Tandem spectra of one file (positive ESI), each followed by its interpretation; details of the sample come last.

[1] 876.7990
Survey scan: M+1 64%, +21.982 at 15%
95.0850  7 C7H11+
97.1006  4 C7H13+
109.1008  5 C8H13+
133.0853  4
265.2521  6 C18H33O+
575.5021  6 C37H67O4+
576.5066  5
577.5172  100 C37H69O4+
579.5283  5
603.5331  56 C39H71O4+
[M+NH4]+ of TG 52:2, C55H102O6 (rule-based lipid annotation). It comes off at 15.0 min. Collision energy 35.

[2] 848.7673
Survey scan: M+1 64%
89.0594  5
95.0852  6 C7H11+
133.0856  6
186.0575  14
549.4864  100 C35H65O4+
551.5006  18 C35H67O4+
575.5018  93 C37H67O4+
577.5170  43 C37H69O4+
603.5326  17 C39H71O4+
652.8800  5
[M+NH4]+ of TG 50:2, C53H98O6 (rule-based lipid annotation). It comes off at 15.0 min. Collision energy 35.

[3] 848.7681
89.0595  12
95.0852  21 C7H11+
109.1009  12 C8H13+
121.1009  13 C9H13+
186.0577  24
549.4869  100 C35H65O4+
551.5005  28 C35H67O4+
575.5024  98 C37H67O4+
577.5168  55 C37H69O4+
603.5348  15 C39H71O4+
Ion formula probably C53H102NO6+. It comes off at 14.9 min. Collision energy 35.

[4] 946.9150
133.0854  25
189.0533  22
324.9199  23
327.7939  20
331.7444  18
336.6765  20
577.5180  28 C37H69O4+
647.6318  100 C43H83O3+
673.6476  53 C45H85O3+
678.1973  21
Ion formula probably C61H120NO5+. It comes off at 14.9 min. Collision energy 35.

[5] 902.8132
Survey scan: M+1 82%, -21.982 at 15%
95.0851  5 C7H11+
133.0854  5
177.1116  4
265.2521  4
601.5167  8 C39H69O4+
602.5209  5
603.5330  100 C39H71O4+
605.5456  10
triacylglycerol; TG 54:3; C57H104O6; [M+NH4]+. It comes off at 15.0 min. Collision energy 35.

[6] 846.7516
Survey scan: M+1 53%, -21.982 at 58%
95.0851  22 C7H11+
121.1005  11 C9H13+
135.1165  10 C10H15+
279.3297  10
400.1330  9
547.4708  83 C35H63O4+
549.4869  92 C35H65O4+
573.4861  42 C37H65O4+
575.5023  100 C37H67O4+
601.5184  35 C39H69O4+
triacylglycerol; TG 50:3; C53H96O6; [M+NH4]+. It comes off at 15.0 min. Collision energy 35.

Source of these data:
MS platform: Obitrap ID-X Tribrid
Sample: method: reversed-phase C18, positive ESI, lipidomics; run type: pooled QC; material: Bone
Title: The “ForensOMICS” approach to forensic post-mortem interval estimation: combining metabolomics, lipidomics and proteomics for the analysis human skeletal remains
